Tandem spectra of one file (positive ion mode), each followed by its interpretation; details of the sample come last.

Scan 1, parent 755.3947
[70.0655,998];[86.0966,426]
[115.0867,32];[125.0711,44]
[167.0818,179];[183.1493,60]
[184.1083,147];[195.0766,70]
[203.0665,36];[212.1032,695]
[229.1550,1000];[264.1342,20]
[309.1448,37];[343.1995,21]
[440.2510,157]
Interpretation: Ion C33H55N8O12+, likely [M+H]+ of C33H54N8O12; structure open. Class: Peptidomimetics. Estimated probability 0.99. Elutes at 5.3 min.
Assigned peaks: 229.1550 C11H21N2O3+; 212.1032 C9H14N3O3+; 195.0766 C9H11N2O3+; 184.1083 C8H14N3O2+; 183.1493 C10H19N2O+; 167.0818 C8H11N2O2+; 125.0711 C6H9N2O+; 86.0966 C5H12N+; 70.0655 C4H8N+
Chance of each structure for C33H54N8O12 [M+H]+: CCC(C)C(NC(=O)C1CCCN1C(=O)C(CC(N)=O)NC(=O)C1CCCN1C(=O)C(NC(=O)C(CC(=O)O)NC(=O)C(N)CO)C(C)CC)C(=O)O (in silico) 0.10; other 0.90

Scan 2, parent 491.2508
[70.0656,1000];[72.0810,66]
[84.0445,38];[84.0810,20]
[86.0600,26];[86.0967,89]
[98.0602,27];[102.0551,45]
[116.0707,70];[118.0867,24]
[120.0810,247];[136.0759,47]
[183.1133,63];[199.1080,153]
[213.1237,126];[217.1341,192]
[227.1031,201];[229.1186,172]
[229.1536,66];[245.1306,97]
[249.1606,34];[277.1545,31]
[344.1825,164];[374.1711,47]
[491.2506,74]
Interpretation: Ion C24H35N4O7+, likely [M+H]+ of C24H34N4O7; structure open. Class: Polypeptides. Estimated probability 0.98. Elutes at 5.2 min.
Assigned peaks: 491.2506 C24H35N4O7+ precursor; 374.1711 C19H24N3O5+ loss of C5H11NO2; 344.1825 C15H26N3O6+ loss of C9H9NO; 229.1186 C10H17N2O4+; 227.1031 C10H15N2O4+; 217.1341 C13H17N2O+; 213.1237 C10H17N2O3+; 199.1080 C9H15N2O3+; 183.1133 C9H15N2O2+; 136.0759 C8H10NO+; 120.0810 C8H10N+; 116.0707 C5H10NO2+; 102.0551 C4H8NO2+; 86.0967 C5H12N+; 72.0810 C4H10N+; 70.0656 C4H8N+
Chance of each structure for C24H34N4O7 [M+H]+: CC(C)C(NC(=O)C(CCC(=O)O)NC(=O)C1CCCN1C(=O)C(N)Cc1ccccc1)C(=O)O (in silico) 0.23; other 0.77

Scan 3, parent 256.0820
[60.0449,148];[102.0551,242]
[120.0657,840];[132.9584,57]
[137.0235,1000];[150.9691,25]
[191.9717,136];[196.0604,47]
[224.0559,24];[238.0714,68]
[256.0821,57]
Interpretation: Putatively methyl 2-[(2,3-dihydroxybenzoyl)amino]-3-hydroxypropanoate (C11H13NO6, [M+H]+): COC(=O)C(CO)N=C(O)c1cccc(O)c1O. (Benzene and substituted derivatives). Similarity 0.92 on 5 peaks. Elutes at 5.1 min.
Assigned peaks: 256.0821 C11H14NO6+ precursor; 238.0714 C11H12NO5+ loss of H2O; 137.0235 C7H5O3+ loss of C4H9NO3; 120.0657 C4H10NO3+ loss of C7H4O3; 102.0551 C4H8NO2+ loss of C7H6O4; 60.0449 C2H6NO+ loss of C9H8O5

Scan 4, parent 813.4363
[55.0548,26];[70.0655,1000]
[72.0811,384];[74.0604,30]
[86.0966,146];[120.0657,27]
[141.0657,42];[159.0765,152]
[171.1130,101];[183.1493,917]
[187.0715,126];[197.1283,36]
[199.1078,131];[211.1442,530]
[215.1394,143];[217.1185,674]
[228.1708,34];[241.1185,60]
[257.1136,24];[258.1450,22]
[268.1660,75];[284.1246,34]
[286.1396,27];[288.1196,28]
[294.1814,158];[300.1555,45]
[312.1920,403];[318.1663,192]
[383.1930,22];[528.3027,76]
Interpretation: Ion C36H61N8O13+, likely [M+H]+ of C36H60N8O13; structure open. Class: Polypeptides. Estimated probability 0.98. Elutes at 5.2 min.
Assigned peaks: 294.1814 C15H24N3O3+; 268.1660 C13H22N3O3+; 241.1185 C11H17N2O4+; 217.1185 C9H17N2O4+; 215.1394 C10H19N2O3+; 211.1442 C11H19N2O2+; 199.1078 C9H15N2O3+; 187.0715 C7H11N2O4+; 183.1493 C10H19N2O+; 171.1130 C8H15N2O2+; 159.0765 C6H11N2O3+; 141.0657 C6H9N2O2+; 86.0966 C5H12N+; 72.0811 C4H10N+; 70.0655 C4H8N+

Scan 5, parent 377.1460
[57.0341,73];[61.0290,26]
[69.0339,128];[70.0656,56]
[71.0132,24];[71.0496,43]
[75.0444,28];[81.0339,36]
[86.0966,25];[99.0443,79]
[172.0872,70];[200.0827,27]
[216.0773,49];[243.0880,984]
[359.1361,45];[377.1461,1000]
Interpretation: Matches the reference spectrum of Riboflavin. Formula C17H20N4O6, ion [M+H]+, structure OC(CO)C(O)C(O)Cn1c2nc(=O)nc(O)c-2nc2cc(C)c(C)cc21. Belongs to Organoheterocyclic compounds / Pteridines and derivatives. Elutes at 5.3 min.
Assigned peaks: 377.1461 C17H21N4O6+ precursor; 359.1361 C17H19N4O5+ loss of H2O; 243.0880 C12H11N4O2+ (piece *n1c2nc(=O)nc(O)c-2nc2cc(C)c(C)cc21); 216.0773 C11H10N3O2+ loss of C6H11NO4; 200.0827 C11H10N3O+ loss of C6H11NO5; 172.0872 C10H10N3+; 99.0443 C5H7O2+; 81.0339 C5H5O+; 75.0444 C3H7O2+; 71.0496 C4H7O+; 71.0132 C3H3O2+; 69.0339 C4H5O+; 61.0290 C2H5O2+; 57.0341 C3H5O+

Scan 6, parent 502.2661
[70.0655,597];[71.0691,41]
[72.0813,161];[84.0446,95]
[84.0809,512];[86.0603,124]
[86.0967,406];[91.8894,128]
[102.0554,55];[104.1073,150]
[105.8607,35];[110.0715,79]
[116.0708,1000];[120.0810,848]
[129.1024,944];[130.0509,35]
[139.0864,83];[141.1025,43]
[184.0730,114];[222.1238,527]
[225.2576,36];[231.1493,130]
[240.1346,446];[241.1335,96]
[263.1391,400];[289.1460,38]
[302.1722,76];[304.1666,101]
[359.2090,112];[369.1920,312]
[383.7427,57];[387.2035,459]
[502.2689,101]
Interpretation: Ion C25H36N5O6+, likely [M+H]+ of C25H35N5O6; structure open. Estimated probability 0.95. Elutes at 5.1 min.
Assigned peaks: 502.2689 C25H36N5O6+ precursor; 387.2035 C20H27N4O4+ loss of C5H9NO2; 369.1920 C20H25N4O3+ loss of C5H11NO3; 359.2090 C19H27N4O3+ loss of C6H9NO3; 304.1666 C16H22N3O3+ loss of C9H14N2O3; 302.1722 C13H24N3O5+; 263.1391 C14H19N2O3+; 241.1335 C15H17N2O+; 240.1346 C11H18N3O3+; 231.1493 C14H19N2O+; 222.1238 C11H16N3O2+; 184.0730 C9H12O4+•; 141.1025 C7H13N2O+; 139.0864 C7H11N2O+; 129.1024 C6H13N2O+; 120.0810 C8H10N+; 116.0708 C5H10NO2+; 110.0715 C5H8N3+; 104.1073 C5H14NO+; 102.0554 C4H8NO2+; 86.0967 C5H12N+; 86.0603 C4H8NO+; 84.0809 C5H10N+; 84.0446 C4H6NO+; 72.0813 C4H10N+; 70.0655 C4H8N+
Chance of each structure for C25H35N5O6 [M+H]+: NCCCCC(NC(=O)C1CCC(=O)N1)C(=O)NC(Cc1ccccc1)C(=O)N1CCCC1C(=O)O (in silico) 0.20; other 0.80

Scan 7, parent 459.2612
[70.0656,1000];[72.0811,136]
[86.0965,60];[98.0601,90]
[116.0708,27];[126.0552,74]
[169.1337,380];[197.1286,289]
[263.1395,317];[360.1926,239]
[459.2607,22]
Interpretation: Ion C24H35N4O5+, likely [M+H]+ of C24H34N4O5; structure open. Class: Polypeptides. Estimated probability 0.98. Elutes at 5.2 min.
Assigned peaks: 459.2607 C24H35N4O5+ precursor; 360.1926 C19H26N3O4+ loss of C5H9NO; 263.1395 C14H19N2O3+ loss of C10H16N2O2; 197.1286 C10H17N2O2+; 169.1337 C9H17N2O+; 126.0552 C6H8NO2+; 98.0601 C5H8NO+; 86.0965 C5H12N+; 72.0811 C4H10N+; 70.0656 C4H8N+
Chance of each structure for C24H34N4O5 [M+H]+: CC(C)C(N)C(=O)N1CCCC1C(=O)N1CCCC1C(=O)NC(Cc1ccccc1)C(=O)O (in silico) 0.22; other 0.78

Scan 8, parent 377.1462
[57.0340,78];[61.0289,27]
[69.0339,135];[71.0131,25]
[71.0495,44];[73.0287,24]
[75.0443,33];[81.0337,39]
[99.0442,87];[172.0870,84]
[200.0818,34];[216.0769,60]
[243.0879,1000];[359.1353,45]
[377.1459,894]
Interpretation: [M+H]+, C17H20N4O6, Cc1cc2nc3c(O)nc(=O)nc-3n(CC(O)C(O)C(O)CO)c2cc1C, Riboflavin [level 2]. Compound class: Pteridines and derivatives. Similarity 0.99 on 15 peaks. Elutes at 5.2 min.
Assigned peaks: 377.1459 C17H21N4O6+ precursor; 359.1353 C17H19N4O5+ loss of H2O; 216.0769 C11H10N3O2+ loss of C6H11NO4; 200.0818 C11H10N3O+ loss of C6H11NO5; 172.0870 C10H10N3+; 99.0442 C5H7O2+; 81.0337 C5H5O+; 75.0443 C3H7O2+; 73.0287 C3H5O2+; 71.0495 C4H7O+; 71.0131 C3H3O2+; 69.0339 C4H5O+; 61.0289 C2H5O2+; 57.0340 C3H5O+

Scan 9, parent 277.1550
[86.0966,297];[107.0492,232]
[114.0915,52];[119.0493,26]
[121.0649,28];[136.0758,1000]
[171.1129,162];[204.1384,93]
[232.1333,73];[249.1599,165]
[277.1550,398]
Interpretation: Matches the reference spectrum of Cyclo(Tyr-Leu). Formula C15H20N2O3, ion [M+H]+, structure CC(C)CC1NC(=O)C(Cc2ccc(O)cc2)NC1=O. A positional isomer or stereoisomer could give the same spectrum. (Organic acids and derivatives > Carboxylic acids and derivatives). Elutes at 5.2 min.
Assigned peaks: 277.1550 C15H21N2O3+ precursor; 249.1599 C14H21N2O2+ loss of CO; 232.1333 C14H18NO2+ loss of CH3NO; 204.1384 C13H18NO+ loss of C2H3NO2; 171.1129 C8H15N2O2+ loss of C7H6O; 136.0758 C8H10NO+ loss of C7H11NO2; 121.0649 C8H9O+ loss of C7H12N2O2; 119.0493 C8H7O+ loss of C7H14N2O2; 114.0915 C6H12NO+ loss of C9H9NO2; 107.0492 C7H7O+ loss of C8H14N2O2; 86.0966 C5H12N+ loss of C10H9NO3

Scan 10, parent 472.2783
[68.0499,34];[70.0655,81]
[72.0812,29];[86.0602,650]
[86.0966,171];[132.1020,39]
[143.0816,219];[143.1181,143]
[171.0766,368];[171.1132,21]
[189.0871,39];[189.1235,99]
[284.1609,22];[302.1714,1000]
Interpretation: Ion C21H38N5O7+, likely [M+H]+ of C21H37N5O7; structure open. Class: Carboxylic acids and derivatives. Estimated probability 0.97. Elutes at 5.2 min.
Assigned peaks: 302.1714 C13H24N3O5+ loss of C8H14N2O2; 189.1235 C8H17N2O3+; 171.0766 C7H11N2O3+; 143.1181 C7H15N2O+; 143.0816 C6H11N2O2+; 86.0966 C5H12N+; 86.0602 C4H8NO+; 70.0655 C4H8N+

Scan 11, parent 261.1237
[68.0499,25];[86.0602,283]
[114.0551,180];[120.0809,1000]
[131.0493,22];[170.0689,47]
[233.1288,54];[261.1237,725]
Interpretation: Formula C14H16N2O3, ion [M+H]+. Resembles cyclo(Phe-4-Hyp) (O=C1NC(Cc2ccccc2)C(=O)N2CC(O)CC12) but not peak for peak; possibly an isomer. The spectrum does not separate it from cyclo(-L-Phe-D-6-Hyp) (O=C1C(Cc2ccccc2)NC(=O)C2(O)CCCN12). Compound class: Organic acids and derivatives / Carboxylic acids and derivatives. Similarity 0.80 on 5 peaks. Elutes at 5.2 min.
Assigned peaks: 261.1237 C14H17N2O3+ precursor; 233.1288 C13H17N2O2+ loss of CO; 131.0493 C9H7O+ loss of C5H10N2O2; 120.0809 C8H10N+ loss of C6H7NO3; 114.0551 C5H8NO2+ loss of C9H9NO

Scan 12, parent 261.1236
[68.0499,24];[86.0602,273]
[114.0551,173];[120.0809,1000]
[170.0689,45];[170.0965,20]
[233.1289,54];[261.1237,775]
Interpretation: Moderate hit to cyclo(Phe-4-Hyp), O=C1NC(Cc2ccccc2)C(=O)N2CC(O)CC12; C14H16N2O3 as [M+H]+. The formula is firmer than the structure. Could also be cyclo(-L-Phe-D-6-Hyp) (O=C1C(Cc2ccccc2)NC(=O)C2(O)CCCN12). (Organic acids and derivatives > Carboxylic acids and derivatives). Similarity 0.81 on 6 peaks. Elutes at 5.3 min.
Assigned peaks: 261.1237 C14H17N2O3+ precursor; 233.1289 C13H17N2O2+ loss of CO; 120.0809 C8H10N+ loss of C6H7NO3; 114.0551 C5H8NO2+ loss of C9H9NO

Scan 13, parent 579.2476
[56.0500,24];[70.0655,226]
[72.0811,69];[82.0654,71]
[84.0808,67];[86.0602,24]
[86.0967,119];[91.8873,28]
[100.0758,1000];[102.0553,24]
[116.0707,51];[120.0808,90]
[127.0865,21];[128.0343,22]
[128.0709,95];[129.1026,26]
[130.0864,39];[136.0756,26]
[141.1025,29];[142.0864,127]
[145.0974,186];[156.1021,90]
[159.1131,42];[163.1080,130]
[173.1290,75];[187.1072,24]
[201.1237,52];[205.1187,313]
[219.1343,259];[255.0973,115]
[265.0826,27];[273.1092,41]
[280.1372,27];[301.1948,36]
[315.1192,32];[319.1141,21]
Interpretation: Ion C23H39N4O13+, likely [M+H]+ of C23H38N4O13; structure open. Class: Carboxylic acids and derivatives. Estimated probability 0.97. Elutes at 5.3 min.
Assigned peaks: 273.1092 C11H17N2O6+; 255.0973 C11H15N2O5+; 219.1343 C9H19N2O4+; 205.1187 C8H17N2O4+; 201.1237 C9H17N2O3+; 173.1290 C8H17N2O2+; 163.1080 C6H15N2O3+; 159.1131 C7H15N2O2+; 156.1021 C8H14NO2+; 145.0974 C6H13N2O2+; 142.0864 C7H12NO2+; 128.0709 C6H10NO2+; 120.0808 C8H10N+; 116.0707 C5H10NO2+; 100.0758 C5H10NO+; 86.0967 C5H12N+; 84.0808 C5H10N+; 82.0654 C5H8N+; 72.0811 C4H10N+; 70.0655 C4H8N+
Chance of each structure for C23H38N4O13 [M+H]+: CCC(=O)N(O)CCCCC(NC(=O)CC(O)(CC(=O)NC(CCCCN(O)C(C)=O)C(=O)O)C(=O)O)C(=O)O (in silico) 0.21; other 0.79

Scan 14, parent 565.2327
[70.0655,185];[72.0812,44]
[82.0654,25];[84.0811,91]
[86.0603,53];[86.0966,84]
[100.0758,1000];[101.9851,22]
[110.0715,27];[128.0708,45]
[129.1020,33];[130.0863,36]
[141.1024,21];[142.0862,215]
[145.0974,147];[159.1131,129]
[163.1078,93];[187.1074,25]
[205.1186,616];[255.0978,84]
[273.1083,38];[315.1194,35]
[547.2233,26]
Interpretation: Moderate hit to Aerobactin, CC(=O)N(O)CCCCC(NC(=O)CC(O)(CC(=O)NC(CCCCN(O)C(C)=O)C(=O)O)C(=O)O)C(=O)O; C22H36N4O13 as [M+H]+. The formula is firmer than the structure. Class: Organic acids and derivatives / Carboxylic acids and derivatives. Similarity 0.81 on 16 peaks. Elutes at 5.2 min.
Assigned peaks: 547.2233 C22H35N4O12+ loss of H2O; 315.1194 C13H19N2O7+; 273.1083 C11H17N2O6+; 255.0978 C11H15N2O5+; 205.1186 C8H17N2O4+; 187.1074 C8H15N2O3+; 163.1078 C6H15N2O3+; 159.1131 C7H15N2O2+; 145.0974 C6H13N2O2+; 142.0862 C7H12NO2+; 141.1024 C7H13N2O+; 130.0863 C6H12NO2+; 128.0708 C6H10NO2+; 100.0758 C5H10NO+; 84.0811 C5H10N+; 82.0654 C5H8N+

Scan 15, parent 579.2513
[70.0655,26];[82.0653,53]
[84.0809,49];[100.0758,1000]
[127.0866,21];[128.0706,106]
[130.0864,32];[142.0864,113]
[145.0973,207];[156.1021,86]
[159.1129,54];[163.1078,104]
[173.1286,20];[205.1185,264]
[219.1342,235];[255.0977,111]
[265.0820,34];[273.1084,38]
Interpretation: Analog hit: Aerobactin | CC(=O)N(O)CCCCC(NC(=O)CC(O)(CC(=O)NC(CCCCN(O)C(C)=O)C(=O)O)C(=O)O)C(=O)O | [M+H]+ | delta +14.0157 | +CH2. That gives C23H38N4O13 ([M+H]+). Suggests one more CH2 (methylated form or homolog). The formula is firmer than the structure. Elutes at 5.2 min.
Assigned peaks: 273.1084 C11H17N2O6+; 265.0820 C12H13N2O5+; 255.0977 C11H15N2O5+; 219.1342 C9H19N2O4+; 205.1185 C8H17N2O4+; 173.1286 C8H17N2O2+; 163.1078 C6H15N2O3+; 159.1129 C7H15N2O2+; 156.1021 C8H14NO2+; 145.0973 C6H13N2O2+; 142.0864 C7H12NO2+; 130.0864 C6H12NO2+; 128.0706 C6H10NO2+; 127.0866 C6H11N2O+; 100.0758 C5H10NO+; 84.0809 C5H10N+; 82.0653 C5H8N+

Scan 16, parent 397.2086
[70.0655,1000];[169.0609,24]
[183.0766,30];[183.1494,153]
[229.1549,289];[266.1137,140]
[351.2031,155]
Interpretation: Ion C18H29N4O6+, likely [M+H]+ of C18H28N4O6; structure open. Class: Polypeptides. Estimated probability 0.91. Elutes at 5.1 min.
Assigned peaks: 351.2031 C17H27N4O4+ loss of CH2O2; 266.1137 C12H16N3O4+ loss of C6H13NO2; 229.1549 C11H21N2O3+ loss of C7H8N2O3; 183.1494 C10H19N2O+; 70.0655 C4H8N+
Chance of each structure for C18H28N4O6 [M+H]+: CCC(C)C(NC(=O)C1CCCN1C(=O)CNC(=O)C1CCC(=O)N1)C(=O)O (in silico) 0.11; CC(C)CC(NC(=O)C1CCCN1C(=O)CNC(=O)C1CCC(=O)N1)C(=O)O (in silico) 0.03; other 0.86

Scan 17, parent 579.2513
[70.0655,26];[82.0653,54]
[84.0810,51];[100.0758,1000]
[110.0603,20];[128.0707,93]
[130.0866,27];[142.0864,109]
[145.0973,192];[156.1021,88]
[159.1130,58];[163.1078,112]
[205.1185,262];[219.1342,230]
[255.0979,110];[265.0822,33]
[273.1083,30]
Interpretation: Composition C23H39N4O13+; not identified further. Class: Carboxylic acids and derivatives. Estimated probability 0.99. Elutes at 5.1 min.
Assigned peaks: 255.0979 C11H15N2O5+; 219.1342 C9H19N2O4+; 205.1185 C8H17N2O4+; 163.1078 C6H15N2O3+; 159.1130 C7H15N2O2+; 156.1021 C8H14NO2+; 145.0973 C6H13N2O2+; 142.0864 C7H12NO2+; 128.0707 C6H10NO2+; 100.0758 C5H10NO+; 84.0810 C5H10N+; 82.0653 C5H8N+

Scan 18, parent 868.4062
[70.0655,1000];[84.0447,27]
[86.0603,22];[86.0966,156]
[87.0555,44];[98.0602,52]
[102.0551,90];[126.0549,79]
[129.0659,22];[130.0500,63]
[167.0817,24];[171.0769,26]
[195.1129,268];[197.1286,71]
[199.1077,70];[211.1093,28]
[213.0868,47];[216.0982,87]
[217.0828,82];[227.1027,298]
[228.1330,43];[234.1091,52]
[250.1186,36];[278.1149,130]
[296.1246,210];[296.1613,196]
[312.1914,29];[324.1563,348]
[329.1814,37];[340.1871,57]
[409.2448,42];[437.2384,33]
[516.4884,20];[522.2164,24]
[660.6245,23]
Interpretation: Composition C37H58N9O15+; not identified further. Class: Polypeptides. Estimated probability 0.90. Elutes at 5.3 min.
Assigned peaks: 227.1027 C10H15N2O4+; 216.0982 C8H14N3O4+; 213.0868 C9H13N2O4+; 199.1077 C9H15N2O3+; 197.1286 C10H17N2O2+; 195.1129 C10H15N2O2+; 130.0500 C5H8NO3+; 126.0549 C6H8NO2+; 102.0551 C4H8NO2+; 98.0602 C5H8NO+; 87.0555 C3H7N2O+; 86.0966 C5H12N+; 70.0655 C4H8N+

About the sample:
Organism: Bacteroides thetaiotaomicron
Mass spectrometer: Q Exactive
Preparation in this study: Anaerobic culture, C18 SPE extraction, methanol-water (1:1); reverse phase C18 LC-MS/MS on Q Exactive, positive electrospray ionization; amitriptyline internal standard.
Medium: PSB
Time: 72 h
Strain: VPI-5482
Method: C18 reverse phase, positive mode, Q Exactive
Treatment: Beef extract
Extract: C18 SPE, methanol-water (1:1)
Dataset: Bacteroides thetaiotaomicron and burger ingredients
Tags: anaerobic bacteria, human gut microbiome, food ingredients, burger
